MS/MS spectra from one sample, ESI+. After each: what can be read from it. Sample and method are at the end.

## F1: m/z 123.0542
53.0383:10[C4H5+ loss of C2H2N2O] 54.0330:1 55.0539:1 56.9654:1 60.9860:2 69.0571:1 78.0337:45[C5H4N+ loss of CH3NO] 79.0410:4 80.0494:100[C5H6N+ loss of HNCO] 81.0526:5 82.0525:2 83.0582:1 84.9592:5 95.0592:1 96.0445:4[C5H6NO+ loss of HCN] 97.0478:3 97.0820:1 106.0285:7[C6H4NO+ loss of NH3] 106.1212:1 107.0312:1 108.0672:1 123.0553:48[C6H7N2O+ (precursor)]
Result: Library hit: Nicotinamide; C6H6N2O; [M+H]+; c1ncccc1C(N)=O. Class: Organoheterocyclic compounds / Pyridines and derivatives. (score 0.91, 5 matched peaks). Observed at 214 s.

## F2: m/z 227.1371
56.0487:3[C3H6N+] 84.0447:4[C4H6NO+] 84.9597:6 99.0917:14[C5H11N2+] 100.0954:6 102.0556:3[C4H8NO2+] 121.9896:4 126.0118:4 129.9693:5 135.0912:17[C8H11N2+ loss of C3H8O3] 136.0963:5 137.0821:3 137.1044:12 144.0242:14 149.1074:42[C9H13N2+ loss of C2H6O3] 150.1106:7 159.1196:5 162.0342:3 163.1234:7[C10H15N2+ loss of CH2O2 + H2O] 164.1244:3 165.1014:3 179.1190:14[C10H15N2O+ loss of CH4O2] 180.1234:3 189.1036:5 191.1185:13[C11H15N2O+ loss of 2 H2O] 192.1236:3 209.1290:19[C11H17N2O2+ loss of H2O] 227.1395:100[C11H19N2O3+ (precursor)]
Result: The ion is C11H19N2O3+. Confidence 0.96. Observed at 231 s.

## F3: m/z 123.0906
49.9999:3 54.0335:3[C3H4N+ loss of C4H7N] 55.0361:1 55.0539:4[C4H7+ loss of C3H4N2] 56.9632:3 57.0572:1 58.0642:2 67.0166:1 68.9949:3 70.0296:1 77.0404:4 78.0165:3 78.0359:2 79.0532:2 80.0491:1[C5H6N+ loss of C2H5N] 81.0450:18[C4H5N2+ loss of C3H6] 81.0697:1[C6H9+ loss of CH2N2] 82.0532:13 84.0443:11 84.9595:3 88.0226:3 95.0595:5[C5H7N2+ loss of C2H4] 105.0451:1 108.0457:5 109.0614:2 109.0757:1[C6H9N2+ loss of CH2] 110.0816:2 123.0915:100[C7H11N2+ (precursor)]
Result: C7H11N2+; most likely C7H10N2 as [M+H]+. No structure assigned. Confidence 0.97. Observed at 234 s.

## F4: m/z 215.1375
61.0277:7[C2H5O2+] 68.0481:2 82.0657:1 95.0592:1 96.0675:1 108.0676:5 116.9753:2 123.0920:39[C7H11N2+ loss of C3H8O3] 124.0958:4 124.1175:1 125.1058:1 137.1074:100[C8H13N2+ loss of C2H6O3] 138.1102:9 149.1092:6 150.1144:4 151.1237:10[C9H15N2+ loss of CH2O2 + H2O] 152.1284:2 153.1024:4 161.1088:3 162.1106:1 167.1182:15[C9H15N2O+ loss of CH4O2] 168.1246:3 179.1187:20[C10H15N2O+ loss of 2 H2O] 180.1225:5 186.9800:2 197.1289:26[C10H17N2O2+ loss of H2O] 198.1338:5 215.1386:20[C10H19N2O3+ (precursor)]
Result: C10H19N2O3+; most likely C10H18N2O3 as [M+H]+. No structure assigned. Confidence 0.97. Observed at 242 s.

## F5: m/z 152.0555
55.0285:3 65.0393:2 66.9474:4 72.0157:4 72.9373:28 73.9356:3 80.0246:5[C3H2N3+ loss of C2H4N2O] 80.9707:3 82.0406:3 82.0541:2 88.0032:3 90.9459:3 96.0437:7 98.9848:11 107.0356:3 108.0816:2 109.0508:8[C4H5N4+ loss of HNCO] 110.0350:59[C4H4N3O+ loss of CH2N2] 111.0375:5 112.0856:4 113.9633:9 124.0790:2 134.0463:3 135.0306:100[C5H3N4O+ loss of NH3] 136.0327:10 136.0760:8 137.0721:5 152.0570:90[C5H6N5O+ (precursor)]
Result: The ion is C5H6N5O+. Confidence 1.00. Observed at 257 s.

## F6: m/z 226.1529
70.0645:7[C4H8N+] 71.0661:5 82.0662:7[C5H8N+] 83.0489:10[C5H7O+] 84.0811:21[C5H10N+] 84.9594:8 85.0838:4 86.0591:4 87.0429:5 98.9865:7 99.0917:100[C5H11N2+] 100.0964:4 111.0448:12[C6H7O2+] 125.0714:38[C6H9N2O+] 137.0707:8[C7H9N2O+ loss of C4H11NO] 151.0867:10[C8H11N2O+ loss of C3H9NO] 154.0746:8 156.0814:4 163.1244:7 164.0811:6[C8H10N3O+ loss of C3H10O] 166.9583:6 167.9758:5 181.1337:6[C10H17N2O+ loss of CH3NO] 182.1389:10 191.1149:6 195.1124:5[C10H15N2O2+ loss of CH5N] 209.1294:53[C11H17N2O2+ loss of NH3] 210.1331:8
Result: Ion formula probably C11H20N3O2+. Confidence 0.88. Observed at 267 s.

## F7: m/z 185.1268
57.0337:2 60.0431:1 68.0493:4[C4H6N+] 70.0295:1 70.0644:2 80.0492:2 84.9597:15 86.0610:3 95.0604:13[C5H7N2+ loss of C4H10O2] 100.9901:2 108.0682:17[C6H8N2+•] 109.0720:2 110.0929:1 111.0913:1 123.0919:100[C7H11N2+ loss of C2H6O2] 124.0962:11 125.1069:4 130.0086:1 137.1074:69[C8H13N2+ loss of CH4O2] 138.0758:1 138.1106:10 149.1086:4 167.0686:2 167.1182:38[C9H15N2O+ loss of H2O] 168.1210:3 185.1295:16[C9H17N2O2+ (precursor)]
Result: The ion is C9H17N2O2+. Confidence 1.00. Observed at 270 s.

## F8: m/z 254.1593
70.0651:8[C4H8N+] 97.0757:4 98.0601:7[C5H8NO+] 112.0872:3 125.0714:10[C6H9N2O+] 140.0713:1 166.1344:7[C9H16N3+ loss of C2H4N2O2] 167.1182:30[C9H15N2O+ loss of C2H5N3O] 168.1211:4 194.1290:44[C10H16N3O+ loss of CH4N2O] 195.1133:100[C10H15N2O2+ loss of CH5N3] 196.1171:18 209.1440:1 212.1396:2 220.1087:5 237.1360:2 254.1621:18[C11H20N5O2+ (precursor)]
Result: C11H20N5O2+; most likely C11H19N5O2 as [M+H]+. No structure assigned. Class: Carboxylic acids and derivatives. Confidence 0.96. Observed at 290 s.
Ranked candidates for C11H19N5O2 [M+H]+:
- Verpacamide A, NC(N)=NCCCC1NC(=O)C2CCCN2C1=O 0.35
- something else 0.65

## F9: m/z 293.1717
57.0696:79[C4H9+] 60.0431:6 69.0699:9[C5H9+] 81.0699:7[C6H9+] 83.0489:10[C5H7O+] 95.0859:6[C7H11+] 111.0445:33[C6H7O2+] 125.0227:8[C6H5O3+] 125.0589:8[C7H9O2+] 135.0440:7[C8H7O2+] 135.0803:7[C9H11O+] 153.0553:17[C8H9O3+] 163.0370:9 176.0865:7 181.0492:79[C9H9O4+] 181.1206:9 182.0529:13 183.0547:6 191.1071:16[C12H15O2+] 195.1017:17[C11H15O3+ loss of C6H10O] 209.1179:77[C12H17O3+ loss of C5H8O] 210.1216:11 214.9160:10 221.1194:6 237.1115:61[C13H17O4+ loss of C4H8] 238.1177:16 251.1253:6 293.1749:100[C17H25O4+ (precursor)]
Result: Ion C17H25O4+; neutral C17H24O4, RDBE 6; structure open. Observed at 305 s.

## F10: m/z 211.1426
55.0541:1 56.0494:1 82.0650:3[C5H8N+] 83.0848:1 85.0388:1 88.9529:4 94.0511:1 106.0630:1 108.0634:2 123.0893:1 129.9337:1 131.9301:1 135.0918:17[C8H11N2+ loss of C3H8O2] 136.1000:16[C8H12N2+•] 137.1044:1 147.0899:1 149.1079:2 150.1108:1 158.0965:1 161.1094:1 162.1129:1 163.1243:4 173.1089:3 175.1236:21[C11H15N2+ loss of 2 H2O] 176.1271:4 193.1338:69[C11H17N2O+ loss of H2O] 194.1373:12 211.1446:100[C11H19N2O2+ (precursor)]
Result: C11H19N2O2+; most likely C11H18N2O2 as [M+H]+. No structure assigned. Confidence 0.96. Observed at 310 s.

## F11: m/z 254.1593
70.0646:4 97.0752:2 98.0594:3 125.0709:7[C6H9N2O+] 166.1322:2 167.1186:12[C9H15N2O+ loss of C2H5N3O] 194.1288:10[C10H16N3O+ loss of CH4N2O] 195.1133:100[C10H15N2O2+ loss of CH5N3] 196.1162:14 197.1192:1 254.1617:16[C11H20N5O2+ (precursor)]
Result: C11H20N5O2+; most likely C11H19N5O2 as [M+H]+. No structure assigned. Class: Carboxylic acids and derivatives. Confidence 0.97. Observed at 338 s.
Ranked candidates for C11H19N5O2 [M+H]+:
- Verpacamide A, NC(N)=NCCCC1NC(=O)C2CCCN2C1=O 0.52
- something else 0.48

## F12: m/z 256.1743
60.0542:6 70.0645:2 71.0690:2 72.0807:6[C4H10N+] 73.0845:2 85.0393:3 85.0644:1 95.0511:4 98.0593:12[C5H8NO+] 112.0857:3 115.0861:2 127.0862:4[C6H11N2O+] 136.9313:1 140.0671:3 152.1064:9[C9H14NO+] 153.8826:1 156.0941:1 169.1340:40[C9H17N2O+ loss of C2H5N3O] 170.1390:3 172.1194:1 197.1288:100[C10H17N2O2+ loss of CH5N3] 198.1317:26 203.0904:1 211.1555:1 212.1589:2 231.2122:1 239.1499:14[C11H19N4O2+ loss of NH3] 256.1768:22[C11H22N5O2+ (precursor)]
Result: C11H22N5O2+; most likely C11H21N5O2 as [M+H]+. No structure assigned. Class: Carboxylic acids and derivatives. Confidence 0.96. Observed at 399 s.
Ranked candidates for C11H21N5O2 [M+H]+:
- CC(C)C1NC(=O)C(CCCNC(=N)N)NC1=O (in silico) 0.18
- something else 0.82

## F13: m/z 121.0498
56.9645:11 66.0337:1[C4H4N+ loss of CHN3] 67.0285:14[C3H3N2+ loss of C2H2N2] 77.0378:2 78.0424:6 79.0533:2 80.0244:2[C3H2N3+ loss of C2H3N] 86.8752:1 86.9619:1 89.9891:3 92.0270:1 92.0502:2 93.0447:3 94.0400:33[C4H4N3+ loss of HCN] 94.0656:4 95.0378:3 96.0526:2 96.0696:3 104.0573:13 105.0452:3 105.0598:6 107.0742:2 121.0505:100[C5H5N4+ (precursor)]
Result: C5H5N4+; most likely C5H4N4 as [M+H]+. No structure assigned. Confidence 0.94. Observed at 466 s.
Ranked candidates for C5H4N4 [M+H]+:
- Purine, c1ncc2nc[nH]c2n1 0.39
- 1H-pyrrolo[2,3-d]imidazol-5-imine, N=C1C=c2[nH]cnc2=N1 0.15
- something else 0.46

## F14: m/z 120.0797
51.0220:2 67.0288:4 77.0384:43[C6H5+ loss of C2H5N] 78.0421:3 79.0539:1 80.0493:1 91.0546:19[C7H7+ loss of CH3N] 92.0571:3 93.0580:2 93.0703:12[C7H9+ loss of HCN] 94.0397:9 94.0736:2 95.0493:2 102.0468:2 103.0541:100[C8H7+ loss of NH3] 104.0573:11 105.0446:2 118.0662:1 120.0808:42[C8H10N+ (precursor)]
Result: The ion is C8H10N+. Confidence 1.00. Observed at 468 s.

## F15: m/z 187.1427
60.0444:5[C2H6NO+] 69.0697:14[C5H9+] 72.0436:21[C3H6NO+] 72.0808:3 74.0219:3 86.0963:100[C5H12N+] 86.8816:3 90.9756:2 93.0725:1 97.0657:4 105.9637:6 108.0817:3 111.9785:4 113.9634:3 118.0861:5 120.0221:2 120.0804:2 121.0667:6 128.1075:54[C7H14NO+ from *CCCCCNC(C)=O] 129.1103:8 130.0086:2 130.1111:2 131.1185:1 140.9741:2 145.1338:52[C7H17N2O+ loss of C2H2O] 146.1365:2 149.0231:7 163.0584:2
Result: C9H18N2O2, seen as [M+H]+. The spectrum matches N-(5-acetamidopentyl)acetamide, CC(=O)NCCCCCNC(C)=O (MSI level 2). Class: Organic acids and derivatives / Carboxylic acids and derivatives. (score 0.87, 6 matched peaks). Observed at 519 s.

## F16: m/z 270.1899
60.0550:2 70.0647:3 71.0489:2 86.0967:4[C5H12N+] 97.0627:1 98.0593:14[C5H8NO+] 105.0700:1 112.0865:2 115.0869:1 138.1283:3 139.1336:1 141.1023:4[C7H13N2O+] 155.0833:1 166.1229:5[C10H16NO+] 172.9318:2 182.1653:3 183.1499:29[C10H19N2O+ loss of C2H5N3O] 184.1525:5 190.9437:1 210.1605:2 211.1448:100[C11H19N2O2+ loss of CH5N3] 212.1475:13 213.1487:2 225.1687:2 228.1716:2 253.1668:6[C12H21N4O2+ loss of NH3] 270.1926:18[C12H24N5O2+ (precursor)]
Result: The ion is C12H24N5O2+. Class: Carboxylic acids and derivatives. Confidence 1.00. Observed at 522 s.

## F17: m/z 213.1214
55.0542:7[C4H7+] 68.0491:60[C4H6N+] 69.0525:13 70.0296:3 70.0646:13[C4H8N+] 72.0808:100[C4H10N+] 73.0851:4 78.0091:5 84.9592:2 86.0600:30[C4H8NO+] 87.0653:3 90.9032:4 100.0751:12[C5H10NO+] 112.1112:5 113.9411:3 114.0551:7[C5H8NO2+ loss of C5H9NO] 122.0964:15[C8H12N+ loss of C2H5NO3] 123.0991:6 131.9313:7 139.1236:27[C8H15N2+ loss of C2H2O3] 149.1081:5[C9H13N2+ loss of CH2O2 + H2O] 167.1181:18[C9H15N2O+ loss of CH2O2] 168.1205:6 169.1302:4 170.0665:2 185.1298:6 195.1111:4 213.1251:14[C10H17N2O3+ (precursor)]
Result: C10H17N2O3+; most likely C10H16N2O3 as [M+H]+. No structure assigned. Class: Carboxylic acids and derivatives. Confidence 0.94. Observed at 527 s.
Ranked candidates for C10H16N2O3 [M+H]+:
- CC(C)C1NC(=O)C2CC(O)CN2C1=O 0.48
- CC(C)C1NC(=O)C2C(O)CCN2C1=O 0.06
- something else 0.46

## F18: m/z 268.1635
69.0695:2 70.0650:10[C4H8N+] 84.0810:9[C5H10N+] 85.0836:4 86.0971:1 98.0590:5 112.0756:3 125.0711:18[C6H9N2O+] 126.0746:2 126.0913:5[C7H12NO+] 129.1031:2 153.0642:1 154.0734:5 155.0765:2 160.0530:2 181.1345:7[C10H17N2O+ loss of C3H5NO2] 183.1518:2 185.1030:2 191.1198:3 204.1405:1 209.1291:100[C11H17N2O2+ loss of C2H5NO] 210.1315:17 210.1597:3 211.1437:11[C11H19N2O2+ loss of C2H3NO] 212.1446:2 226.1554:25[C11H20N3O2+ loss of C2H2O] 227.1608:2 268.1660:11[C13H22N3O3+ (precursor)]
Result: C13H22N3O3+; most likely C13H21N3O3 as [M+H]+. No structure assigned. Class: Carboxylic acids and derivatives. Confidence 0.90. Observed at 548 s.
Ranked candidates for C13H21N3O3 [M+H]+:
- CC(=O)NCCCCC1NC(=O)C2CCCN2C1=O (in silico) 0.21
- something else 0.79

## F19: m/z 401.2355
72.0441:3 84.0811:31[C5H10N+] 85.0872:7 86.0971:2 100.0397:26[C4H6NO2+] 102.0908:48[C5H12NO+] 103.0879:2 112.0386:8[C5H6NO2+] 122.0962:2 137.0783:5 137.1080:5[C8H13N2+] 138.0920:8[C8H12NO+] 140.0690:4 154.0864:12[C8H12NO2+] 165.1029:24[C9H13N2O+] 166.1041:3 168.1011:4 173.0259:2 183.1154:4 201.1239:100[C9H17N2O3+] 202.1253:9 215.1206:2 283.1274:6 290.1673:3 304.1726:2 315.0445:2 318.8696:2 367.1672:2
Result: The ion is C18H33N4O6+. Class: Macrolactams. Confidence 1.00. Observed at 596 s.

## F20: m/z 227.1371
55.0539:6 68.0478:4 72.0444:14[C3H6NO+] 72.0808:9 80.0491:6[C5H6N+] 81.0687:4 82.0748:4 84.0809:4 84.9592:5 86.0599:100[C4H8NO+] 86.0961:14[C5H12N+] 87.0623:10 97.0650:4 114.0539:4 114.0907:30[C6H12NO+] 118.0887:4 121.0644:4 129.9693:6 136.1124:16[C9H14N+ loss of C2H5NO3] 141.1021:16 144.0823:7 144.9719:6 153.1383:4[C9H17N2+ loss of C2H2O3] 154.1222:4[C9H16NO+ loss of C2H3NO2] 170.0580:6 182.1179:11[C10H16NO2+ loss of CH3NO] 199.1444:8[C10H19N2O2+ loss of CO] 227.1376:30[C11H19N2O3+ (precursor)]
Result: Level 3: C11H18N2O3 | [M+H]+ | cyclo(L-Leu-L-4-Hyp) or isomer | C12CC(O)CN1C(=O)C(CC(C)C)NC2=O. Class: Organic acids and derivatives / Carboxylic acids and derivatives. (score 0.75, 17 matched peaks). Observed at 599 s.

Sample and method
Organism: Streptomyces sp.
Strain: CBMAI 2043
Material: culture broth
Data set: Endophytic Streptomyces sp. CBMAI 2043
Keywords: Streptomyces, endophytic, Citrus
MassIVE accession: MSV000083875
